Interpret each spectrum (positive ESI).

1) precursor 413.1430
74.0604 (24) [C3H8NO+] 81.0701 (26) 99.0806 (94) 114.0663 (528) 120.0656 (193) [C4H10NO3+] 123.0804 (27) 136.0619 (999) [C5H6N5+] 141.0913 (57) 159.1017 (53) 162.0412 (784) [C6H4N5O+] 188.0710 (43) 211.0578 (30) 213.1237 (33) 219.1050 (81) 236.1316 (36) 237.0743 (47) 281.0991 (667) 282.1021 (47)
Annotation: Level 3: C15H20N6O8 | [M+H]+ | N6-Threonylcarbamoyladenosine or isomer | CC(O)C(NC(=O)Nc1ncnc2c1ncn2C1OC(CO)C(O)C1O)C(=O)O. Class: Nucleosides, nucleotides, and analogues / Purine nucleosides. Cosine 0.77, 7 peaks. Retention 1.1 min.

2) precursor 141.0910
55.0548 (52) [C4H7+ (C4H6O2 lost)] 56.9428 (45) 56.9654 (85) 57.0341 (46) [C3H5O+ (C5H8O lost)] 57.0704 (25) 67.0547 (234) [C5H7+ (C3H6O2 lost)] 69.0703 (41) [C5H9+ (C3H4O2 lost)] 71.0495 (649) [C4H7O+ (C4H6O lost)] 72.0811 (300) 72.9375 (109) 79.0545 (58) [C6H7+ (C2H6O2 lost)] 81.0336 (29) 81.0701 (381) [C6H9+ (C2H4O2 lost)] 83.0495 (62) [C5H7O+ (C3H6O lost)] 90.9478 (79) 93.0701 (34) 95.0128 (36) 95.0493 (115) [C6H7O+ (C2H6O lost)] 95.0856 (999) [C7H11+ (CH2O2 lost)] 96.0891 (43) 97.0649 (171) [C6H9O+ (C2H4O lost)] 99.0442 (64) [C5H7O2+ (C3H6 lost)] 99.0807 (47) [C6H11O+ (C2H2O lost)] 100.0758 (79) 113.0598 (71) [C6H9O2+ (C2H4 lost)] 113.0962 (129) [C7H13O+ (CO lost)] 113.9638 (318) 114.0916 (64) 115.0229 (48) 116.9657 (34) 123.0442 (31) 123.0806 (122) [C8H11O+ (H2O lost)] 129.0203 (39) 131.9744 (147) 132.0262 (25) 141.0910 (99) [precursor]
Annotation: Composition C8H13O2+; not identified further. Retention 1.1 min.

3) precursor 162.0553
84.9599 (74) 91.0543 (16) 102.9702 (19) 105.0336 (560) [C7H5O+ (C2H3NO lost)] 106.0369 (22) 107.0490 (13) 116.0168 (13) 116.0495 (15) 116.9660 (18) 117.0699 (16) 118.0652 (127) [C8H8N+ (CO2 lost)] 119.0686 (14) 120.9810 (13) 124.0394 (22) 134.0602 (51) [C8H8NO+ (CO lost)] 135.0553 (31) 135.0803 (16) 139.9822 (58) 144.0446 (60) [C9H6NO+ (H2O lost)] 156.9949 (15) 162.0552 (999) [precursor]
Annotation: Composition C9H8NO2+; not identified further. Retention 1.2 min.
Possible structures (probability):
  14% 2-phenyloxazol-5(4H)-one, O=C1CN=C(c2ccccc2)O1 as [M+H]+
  5% Hippuric acid, O=C(O)CNC(=O)c1ccccc1 as [M+H-H2O]+
  81% not listed

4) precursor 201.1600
57.0340 (31) [C3H5O+] 69.0702 (23) [C5H9+] 72.0447 (50) [C3H6NO+] 86.0603 (28) [C4H8NO+] 86.0966 (705) [C5H12N+] 95.0857 (38) 109.1014 (21) 114.1279 (33) 119.0857 (39) 128.1071 (644) [C7H14NO+ (C3H7NO lost)] 137.0962 (79) 141.0118 (43) 142.1228 (263) [C8H16NO+ (C2H5NO lost)] 145.1337 (999) [C7H17N2O+ (C3H4O lost)] 146.1373 (32) 155.1067 (26) 159.1494 (283) [C8H19N2O+ (C2H2O lost)] 165.0912 (38) 183.1492 (31) [C10H19N2O+ (H2O lost)] 184.0428 (113) 201.1599 (275) [precursor]
Annotation: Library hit: CCC(=O)NCCCCCNC(C)=O; C10H20N2O2; [M+H]+. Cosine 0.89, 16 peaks. Retention 1.2 min.

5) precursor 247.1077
56.0500 (85) [C3H6N+] 79.0545 (27) 83.0496 (20) 83.0606 (35) [C4H7N2+] 84.0446 (450) [C4H6NO+] 85.0286 (28) 86.0966 (85) 91.0544 (999) [C7H7+] 92.0576 (30) 101.0712 (25) [C4H9N2O+] 102.0551 (63) 107.0492 (96) 125.0599 (23) 128.1072 (23) 129.0660 (730) [C5H9N2O2+] 130.0500 (157) 132.1018 (23) 134.0601 (76) 135.0441 (51) 136.0759 (266) [C8H10NO+] 137.0600 (21) 144.1022 (29) 145.1337 (40) 146.0601 (53) 153.0549 (35) 171.0652 (73) 188.0708 (114) 189.0744 (32) 201.1238 (42) 201.1599 (72) 218.1292 (38) 224.0235 (24) 231.0689 (135) 247.1072 (30) [precursor]
Annotation: Formula C13H14N2O3, ion [M+H]+. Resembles Antineoplaston A10 (O=C1CCC(NC(=O)Cc2ccccc2)C(=O)N1) but not peak for peak; possibly an isomer. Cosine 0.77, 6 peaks. Retention 1.2 min.

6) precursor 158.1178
55.0548 (156) [C4H7+] 55.9349 (23) 56.0500 (37) 57.0340 (32) 67.0546 (31) 69.0703 (139) [C5H9+ (C3H7NO2 lost)] 70.0655 (50) [C4H8N+ (C4H8O2 lost)] 71.0495 (59) [C4H7O+ (C4H9NO lost)] 74.0240 (54) [C2H4NO2+ (C6H12 lost)] 81.0701 (39) 83.0494 (347) [C5H7O+ (C3H9NO lost)] 83.0857 (37) 85.0286 (29) 93.0701 (41) [C7H9+ (CH7NO2 lost)] 95.0857 (274) [C7H11+ (CH5NO2 lost)] 97.0076 (22) 97.0649 (57) [C6H9O+ (C2H7NO lost)] 98.0602 (23) 99.0442 (30) 99.0806 (36) 106.9922 (22) 111.0804 (29) 112.0760 (41) [C6H10NO+ (C2H6O lost)] 112.1122 (999) [C7H14N+ (CH2O2 lost)] 113.0598 (52) [C6H9O2+ (C2H7N lost)] 113.1155 (40) 125.0027 (54) 128.9509 (28) 130.0653 (35) 132.0808 (102) 140.1072 (36) 141.0911 (29) 146.9615 (23) 158.1178 (125) [precursor]
Annotation: Composition C8H16NO2+; not identified further. Retention 1.3 min.

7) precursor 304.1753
60.0813 (223) [C3H10N+] 69.0703 (75) [C5H9+] 81.0701 (43) [C6H9+] 84.0445 (24) 85.0286 (921) [C4H5O2+] 86.0319 (44) 86.0966 (96) [C5H12N+] 97.0650 (78) [C6H9O+] 109.0647 (25) 115.0754 (91) [C6H11O2+] 122.0271 (31) 125.0599 (379) [C7H9O2+] 127.0754 (73) [C7H11O2+] 129.0551 (36) 130.0501 (46) [C5H8NO3+] 132.1015 (24) 141.0182 (37) [C6H5O4+] 143.0705 (426) [C7H11O3+] 144.1021 (68) [C7H14NO2+] 156.0266 (34) 161.0812 (162) [C7H13O4+] 172.0423 (22) 176.0709 (25) 183.1016 (22) 187.0604 (23) 187.1441 (23) 188.0701 (48) [C11H10NO2+] 199.0968 (38) [C10H15O4+] 200.0705 (25) 227.0920 (154) [C11H15O5+ (C3H11NO lost)] 229.0738 (144) 244.0267 (75) 245.1023 (218) [C11H17O6+ (C3H9N lost)] 268.0279 (23) 286.0376 (36) 304.1750 (999) [precursor]
Annotation: [M+H]+ of CAR 7:1;O2, C14H25NO6 (rule-based lipid annotation). Retention 1.3 min.

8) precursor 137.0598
55.0185 (40) [C3H3O+ (C5H6O lost)] 56.9654 (55) 58.0293 (28) 65.0390 (27) 67.0546 (164) [C5H7+ (C3H2O2 lost)] 68.9973 (29) 69.0338 (24) 79.0545 (178) [C6H7+ (C2H2O2 lost)] 81.0339 (31) 81.0702 (540) [C6H9+ (C2O2 lost)] 82.0736 (27) 91.0544 (999) [C7H7+ (CH2O2 lost)] 92.0498 (23) 92.0577 (110) 93.0700 (131) [C7H9+ (CO2 lost)] 95.0493 (99) [C6H7O+ (C2H2O lost)] 95.0856 (125) 96.0445 (23) 105.0338 (47) [C7H5O+ (CH4O lost)] 106.0654 (26) 108.0719 (23) 109.0650 (508) [C7H9O+ (CO lost)] 109.1013 (42) 110.0602 (79) 110.0682 (26) 110.0965 (26) 112.0283 (30) 118.0653 (29) 119.0494 (142) [C8H7O+ (H2O lost)] 119.0856 (42) 120.0446 (493) 121.0281 (30) 122.0362 (60) 127.0754 (45) 128.9509 (29) 137.0598 (633) [precursor]
Annotation: C8H9O2+; most likely C8H8O2 as [M+H]+. No structure assigned. Retention 1.3 min.
Possible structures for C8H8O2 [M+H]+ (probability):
  5% 4-ethylcyclohexa-3,5-diene-1,2-dione, CCC1=CC(=O)C(=O)C=C1
  5% 3-ethylcyclohexa-3,5-diene-1,2-dione, CCC1=CC=CC(=O)C1=O
  4% 2,6-Dimethylbenzoquinone, CC1=CC(=O)C=C(C)C1=O
  86% not listed

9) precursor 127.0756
53.0392 (28) 55.0184 (21) 55.0548 (39) 56.9654 (27) 57.0341 (53) [C3H5O+ (C4H6O lost)] 57.0705 (49) [C4H9+ (C3H2O2 lost)] 67.0547 (305) [C5H7+ (C2H4O2 lost)] 69.0703 (22) 71.0495 (83) [C4H7O+ (C3H4O lost)] 79.0545 (174) [C6H7+ (CH4O2 lost)] 80.0497 (22) 81.0338 (144) [C5H5O+ (C2H6O lost)] 81.0702 (999) [C6H9+ (CH2O2 lost)] 82.0655 (53) 82.0734 (40) 83.0494 (37) 84.9599 (53) 85.0286 (34) 85.0650 (901) [C5H9O+ (C2H2O lost)] 86.0682 (29) 86.0966 (37) 98.0602 (21) 99.0442 (228) [C5H7O2+ (C2H4 lost)] 99.0805 (30) 109.0285 (118) 109.0649 (211) [C7H9O+ (H2O lost)] 109.1012 (32) 127.0755 (299) [precursor]
Annotation: Composition C7H11O2+; not identified further. Retention 1.3 min.

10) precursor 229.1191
69.0703 (86) [C5H9+] 70.0291 (78) [C3H4NO+] 70.0655 (46) [C4H8N+] 81.0701 (35) 86.0966 (220) [C5H12N+] 87.0554 (59) [C3H7N2O+] 91.0543 (28) 97.0398 (34) 98.0236 (33) 99.0554 (87) [C4H7N2O+] 109.0650 (35) 112.0756 (22) 112.1122 (66) [C7H14N+] 113.1074 (54) [C6H13N2+] 115.0504 (574) [C4H7N2O2+] 116.0707 (219) [C5H10NO2+] 137.0598 (49) [C8H9O2+ (C2H8N2O2 lost)] 138.0915 (213) [C8H12NO+ (C2H5NO3 lost)] 141.1024 (67) [C7H13N2O+ (C3H4O3 lost)] 147.1169 (47) 155.1181 (999) [C8H15N2O+ (C2H2O3 lost)] 156.1220 (25) 165.1278 (25) 166.0865 (26) 183.1131 (965) [C9H15N2O2+ (CH2O2 lost)] 184.0969 (41) [C9H14NO3+ (CH3NO lost)] 184.1159 (35) 211.1084 (75) [C10H15N2O3+ (H2O lost)] 212.0922 (21)
Annotation: C10H17N2O4+; most likely C10H16N2O4 as [M+H]+. No structure assigned. Retention 1.3 min.

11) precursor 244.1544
60.0813 (45) [C3H10N+] 83.0494 (134) [C5H7O+] 84.0810 (42) [C5H10N+] 85.0286 (999) [C4H5O2+] 86.0966 (24) 101.0599 (51) [C5H9O2+] 130.0501 (44) [C5H8NO3+] 144.1020 (20) 164.0708 (34) 185.0810 (285) [C9H13O4+ (C3H9N lost)] 244.1544 (271) [precursor]
Annotation: Composition C12H22NO4+; not identified further. Class: Fatty Acyls. Retention 1.4 min.

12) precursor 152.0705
55.0184 (49) [C3H3O+ (C5H7NO lost)] 56.9654 (48) 67.0546 (71) [C5H7+ (C3H3NO2 lost)] 79.0545 (144) [C6H7+ (C2H3NO2 lost)] 80.0498 (43) [C5H6N+ (C3H4O2 lost)] 81.0701 (116) [C6H9+ (C2HNO2 lost)] 83.0495 (41) [C5H7O+ (C3H3NO lost)] 91.0543 (94) [C7H7+ (CH3NO2 lost)] 93.0700 (283) [C7H9+ (CHNO2 lost)] 95.0129 (88) [C5H3O2+ (C3H7N lost)] 95.0493 (94) [C6H7O+ (C2H3NO lost)] 95.0857 (90) 97.0648 (42) [C6H9O+ (C2HNO lost)] 105.0701 (162) 106.0652 (101) [C7H8N+ (CH2O2 lost)] 107.0492 (229) [C7H7O+ (CH3NO lost)] 107.0856 (227) 109.0649 (151) [C7H9O+ (HNCO lost)] 109.1014 (98) 110.0602 (999) [C6H8NO+ (C2H2O lost)] 111.0441 (109) [C6H7O2+ (C2H3N lost)] 111.0634 (39) 111.0805 (42) 123.0806 (148) 124.0757 (31) 125.0598 (76) [C7H9O2+ (HCN lost)] 125.0710 (60) 133.0480 (48) 133.0649 (36) 134.0601 (759) [C8H8NO+ (H2O lost)] 135.0443 (51) [C8H7O2+ (NH3 lost)] 135.0639 (114) 135.0804 (115) 135.1170 (56) 141.0544 (32) 152.0706 (542) [precursor]
Annotation: Composition C8H10NO2+; not identified further. Retention 1.4 min.

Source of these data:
Organism: Homo sapiens
Instrument: Q Exactive
Run details: clinical group: healthy; method: C18 positive ESI, Q Exactive; material: urine; extract: methanol
Study: Amerindians UrbanizationGradient
